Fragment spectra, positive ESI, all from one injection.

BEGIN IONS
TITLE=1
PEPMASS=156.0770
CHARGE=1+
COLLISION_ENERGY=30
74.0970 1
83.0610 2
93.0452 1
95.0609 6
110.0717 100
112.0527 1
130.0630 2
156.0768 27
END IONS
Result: Best structure, with high confidence: histidine, NC(Cc1c[nH]cn1)C(=O)O (C6H9N3O2, [M+H]+). Class: Carboxylic acids and derivatives. (p = 0.91). Eluted at 12.5 min.
Assigned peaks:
- 156.0768 C6H10N3O2+ (precursor)
- 110.0717 C5H8N3+ histidine immonium
- 95.0609 C5H7N2+ loss of CH3NO2
Structure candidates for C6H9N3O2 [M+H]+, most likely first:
- histidine, NC(Cc1c[nH]cn1)C(=O)O 0.91
- something else 0.09

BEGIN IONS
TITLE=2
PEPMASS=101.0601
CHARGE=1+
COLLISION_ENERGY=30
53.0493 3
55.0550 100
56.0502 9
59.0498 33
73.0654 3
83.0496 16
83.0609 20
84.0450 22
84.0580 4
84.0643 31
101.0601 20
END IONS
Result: C5H9O2+; most likely C5H8O2 as [M+H]+. No structure assigned. (p = 0.91). Eluted at 12.5 min.
Assigned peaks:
- 101.0601 C5H9O2+ (precursor)
- 83.0496 C5H7O+ loss of H2O
- 59.0498 C3H7O+ loss of C2H2O
- 55.0550 C4H7+ loss of CH2O2
Structure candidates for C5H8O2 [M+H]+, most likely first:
- 5-valerolactone, O=C1CCCCO1 0.13
- something else 0.87

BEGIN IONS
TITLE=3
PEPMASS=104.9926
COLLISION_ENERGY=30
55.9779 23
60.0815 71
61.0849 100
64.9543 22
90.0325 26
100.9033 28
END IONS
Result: Not annotated. Eluted at 12.5 min.

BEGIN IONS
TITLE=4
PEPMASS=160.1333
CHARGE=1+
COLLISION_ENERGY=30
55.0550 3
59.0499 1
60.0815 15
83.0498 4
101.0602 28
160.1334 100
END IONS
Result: Composition C8H18NO2+; not identified further. (p = 1.00). Eluted at 12.5 min.
Assigned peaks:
- 160.1334 C8H18NO2+ (precursor)
- 101.0602 C5H9O2+ loss of C3H9N
- 83.0498 C5H7O+ loss of C3H11NO
- 60.0815 C3H10N+ loss of C5H8O2
- 55.0550 C4H7+ loss of C4H11NO2

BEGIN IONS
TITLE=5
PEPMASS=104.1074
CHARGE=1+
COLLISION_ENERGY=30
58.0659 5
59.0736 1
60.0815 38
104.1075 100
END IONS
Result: Best structure, with high confidence: Choline, C[N+](C)(C)CCO (C5H14NO, [M]+). Class: Organonitrogen compounds. (p = 0.93). Eluted at 12.5 min.
Assigned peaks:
- 104.1075 C5H14NO+ (precursor)
- 60.0815 C3H10N+ protonated trimethylamine
- 58.0659 C3H8N+ dimethyliminium
Structure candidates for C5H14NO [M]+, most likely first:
- Choline, C[N+](C)(C)CCO 0.93
- something else 0.07

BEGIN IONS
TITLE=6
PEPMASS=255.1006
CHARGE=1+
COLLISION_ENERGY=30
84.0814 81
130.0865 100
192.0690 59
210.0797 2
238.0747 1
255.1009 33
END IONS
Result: C8H19N2O5S+; most likely C8H18N2O5S as [M+H]+. No structure assigned. Class: Carboxylic acids and derivatives. (p = 0.99). Eluted at 12.5 min.
Assigned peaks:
- 255.1009 C8H19N2O5S+ (precursor)
- 192.0690 C7H14NO3S+ loss of CH5NO2
- 130.0865 C6H12NO2+ loss of C2H7NO3S
- 84.0814 C5H10N+ loss of C3H9NO5S
Structure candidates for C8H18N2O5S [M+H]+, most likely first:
- NC(CCCCNCCS(=O)(=O)O)C(=O)O (in silico) 0.23
- something else 0.77

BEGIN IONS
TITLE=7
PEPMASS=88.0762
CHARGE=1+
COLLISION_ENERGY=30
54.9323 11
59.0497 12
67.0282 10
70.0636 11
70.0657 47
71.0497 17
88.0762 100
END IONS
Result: Composition C4H10NO+; not identified further. (p = 0.92). Eluted at 12.5 min.
Assigned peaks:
- 88.0762 C4H10NO+ (precursor)
- 71.0497 C4H7O+ loss of NH3
- 70.0657 C4H8N+ loss of H2O
- 59.0497 C3H7O+ loss of CH3N
Structure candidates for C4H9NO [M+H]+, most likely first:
- Isobutyramide, CC(C)C(N)=O 0.04
- 4-methyloxetan-2-amine, CC1CC(N)O1 0.04
- 3-ethyloxiran-2-amine, CCC1OC1N 0.04
- 3-aminobut-3-en-2-ol, C=C(N)C(C)O 0.04
- 2-methylazetidin-2-ol, CC1(O)CCN1 0.04
- something else 0.80

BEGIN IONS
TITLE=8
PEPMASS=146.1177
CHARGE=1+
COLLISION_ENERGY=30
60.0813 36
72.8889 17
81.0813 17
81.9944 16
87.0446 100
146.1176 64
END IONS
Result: Composition C7H16NO2+; not identified further. (p = 1.00). Eluted at 12.5 min.
Assigned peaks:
- 146.1176 C7H16NO2+ (precursor)
- 87.0446 C4H7O2+ loss of C3H9N
- 60.0813 C3H10N+ loss of C4H6O2

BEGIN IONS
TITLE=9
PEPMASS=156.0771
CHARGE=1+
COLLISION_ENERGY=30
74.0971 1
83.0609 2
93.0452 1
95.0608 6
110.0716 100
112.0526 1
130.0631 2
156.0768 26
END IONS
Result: Best structure, with high confidence: histidine, NC(Cc1c[nH]cn1)C(=O)O (C6H9N3O2, [M+H]+). Class: Carboxylic acids and derivatives. (p = 0.91). Eluted at 12.6 min.
Assigned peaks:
- 156.0768 C6H10N3O2+ (precursor)
- 110.0716 C5H8N3+ histidine immonium
- 95.0608 C5H7N2+ loss of CH3NO2
Structure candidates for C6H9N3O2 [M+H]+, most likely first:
- histidine, NC(Cc1c[nH]cn1)C(=O)O 0.91
- something else 0.09

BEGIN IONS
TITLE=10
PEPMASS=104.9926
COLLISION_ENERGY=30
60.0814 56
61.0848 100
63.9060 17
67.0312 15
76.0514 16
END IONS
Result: No confident match or formula. Eluted at 12.6 min.

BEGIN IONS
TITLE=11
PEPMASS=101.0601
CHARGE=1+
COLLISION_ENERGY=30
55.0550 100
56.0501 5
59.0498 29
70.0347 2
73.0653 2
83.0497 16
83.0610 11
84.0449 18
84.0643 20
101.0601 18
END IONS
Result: C5H9O2+; most likely C5H8O2 as [M+H]+. No structure assigned. (p = 0.91). Eluted at 12.6 min.
Assigned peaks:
- 101.0601 C5H9O2+ (precursor)
- 83.0497 C5H7O+ loss of H2O
- 59.0498 C3H7O+ loss of C2H2O
- 55.0550 C4H7+ loss of CH2O2
Structure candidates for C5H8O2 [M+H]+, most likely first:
- 5-valerolactone, O=C1CCCCO1 0.13
- something else 0.87

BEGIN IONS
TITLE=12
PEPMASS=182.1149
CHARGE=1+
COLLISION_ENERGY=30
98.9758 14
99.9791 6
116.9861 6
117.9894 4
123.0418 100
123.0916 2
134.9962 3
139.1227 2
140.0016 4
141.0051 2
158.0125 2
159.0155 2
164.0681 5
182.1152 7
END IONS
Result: Composition C8H17NNaO2+; not identified further. Another ion of the same compound would help confirm this. (p = 0.93). Eluted at 12.6 min.
Assigned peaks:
- 182.1152 C8H17NNaO2+ (precursor)
- 123.0418 C5H8NaO2+ loss of C3H9N

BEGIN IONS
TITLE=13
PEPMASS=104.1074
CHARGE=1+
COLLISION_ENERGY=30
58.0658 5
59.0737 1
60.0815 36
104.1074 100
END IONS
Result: Best structure, with high confidence: Choline, C[N+](C)(C)CCO (C5H14NO, [M]+). Class: Organonitrogen compounds. (p = 0.93). Eluted at 12.6 min.
Assigned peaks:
- 104.1074 C5H14NO+ (precursor)
- 60.0815 C3H10N+ protonated trimethylamine
- 58.0658 C3H8N+ dimethyliminium
Structure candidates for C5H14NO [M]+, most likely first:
- Choline, C[N+](C)(C)CCO 0.93
- something else 0.07

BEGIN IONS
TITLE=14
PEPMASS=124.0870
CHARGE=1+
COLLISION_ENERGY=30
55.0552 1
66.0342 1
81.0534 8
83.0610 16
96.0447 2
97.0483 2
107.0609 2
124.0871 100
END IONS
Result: Composition C6H10N3+; not identified further. (p = 0.98). Eluted at 12.6 min.
Assigned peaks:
- 124.0871 C6H10N3+ (precursor)
- 107.0609 C6H7N2+ loss of NH3
- 83.0610 C4H7N2+ loss of C2H3N
- 66.0342 C4H4N+ loss of C2H6N2
- 55.0552 C4H7+ loss of C2H3N3

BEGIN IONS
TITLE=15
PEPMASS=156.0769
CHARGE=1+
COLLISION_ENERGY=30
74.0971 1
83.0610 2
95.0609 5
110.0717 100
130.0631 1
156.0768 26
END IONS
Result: Best structure, with high confidence: histidine, NC(Cc1c[nH]cn1)C(=O)O (C6H9N3O2, [M+H]+). Class: Carboxylic acids and derivatives. (p = 0.91). Eluted at 12.6 min.
Assigned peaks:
- 156.0768 C6H10N3O2+ (precursor)
- 110.0717 C5H8N3+ histidine immonium
- 95.0609 C5H7N2+ loss of CH3NO2
Structure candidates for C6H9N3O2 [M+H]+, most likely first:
- histidine, NC(Cc1c[nH]cn1)C(=O)O 0.91
- something else 0.09

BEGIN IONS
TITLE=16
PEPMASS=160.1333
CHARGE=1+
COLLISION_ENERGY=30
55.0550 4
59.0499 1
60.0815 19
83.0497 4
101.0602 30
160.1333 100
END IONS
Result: Composition C8H18NO2+; not identified further. (p = 1.00). Eluted at 12.6 min.
Assigned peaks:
- 160.1333 C8H18NO2+ (precursor)
- 101.0602 C5H9O2+ loss of C3H9N
- 83.0497 C5H7O+ loss of C3H11NO
- 60.0815 C3H10N+ loss of C5H8O2
- 55.0550 C4H7+ loss of C4H11NO2

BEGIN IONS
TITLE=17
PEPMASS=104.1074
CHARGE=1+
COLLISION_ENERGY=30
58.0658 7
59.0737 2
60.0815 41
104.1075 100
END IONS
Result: Best structure, with high confidence: Choline, C[N+](C)(C)CCO (C5H14NO, [M]+). Class: Organonitrogen compounds. (p = 0.93). Eluted at 12.7 min.
Assigned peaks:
- 104.1075 C5H14NO+ (precursor)
- 60.0815 C3H10N+ protonated trimethylamine
- 58.0658 C3H8N+ dimethyliminium
Structure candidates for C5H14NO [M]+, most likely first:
- Choline, C[N+](C)(C)CCO 0.93
- something else 0.07

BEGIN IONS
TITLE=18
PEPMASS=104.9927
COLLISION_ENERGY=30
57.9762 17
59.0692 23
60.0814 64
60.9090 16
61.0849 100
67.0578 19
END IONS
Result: No annotation. Eluted at 12.7 min.

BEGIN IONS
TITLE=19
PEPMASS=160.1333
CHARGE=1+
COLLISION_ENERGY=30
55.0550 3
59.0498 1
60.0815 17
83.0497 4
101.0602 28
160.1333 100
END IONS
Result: Composition C8H18NO2+; not identified further. (p = 1.00). Eluted at 12.7 min.
Assigned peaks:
- 160.1333 C8H18NO2+ (precursor)
- 101.0602 C5H9O2+ loss of C3H9N
- 83.0497 C5H7O+ loss of C3H11NO
- 60.0815 C3H10N+ loss of C5H8O2
- 55.0550 C4H7+ loss of C4H11NO2

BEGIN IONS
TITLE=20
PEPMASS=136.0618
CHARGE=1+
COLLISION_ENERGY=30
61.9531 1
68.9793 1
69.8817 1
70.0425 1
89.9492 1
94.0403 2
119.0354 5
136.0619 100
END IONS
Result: Composition C5H6N5+; not identified further. Class: Imidazopyrimidines. (p = 1.00). Eluted at 12.7 min.
Assigned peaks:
- 136.0619 C5H6N5+ (precursor)
- 119.0354 C5H3N4+ loss of NH3
- 94.0403 C4H4N3+ loss of CH2N2

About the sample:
Organism: Mus musculus
Instrument: Thermo Q Exactive HF-X Orbitrap
Treatment: fasting 18 h
Method: HILIC positive mode
Genotype: hepatic Pptc7 knockout
Extract: acetonitrile/methanol/water 4/4/2
Material: Liver
This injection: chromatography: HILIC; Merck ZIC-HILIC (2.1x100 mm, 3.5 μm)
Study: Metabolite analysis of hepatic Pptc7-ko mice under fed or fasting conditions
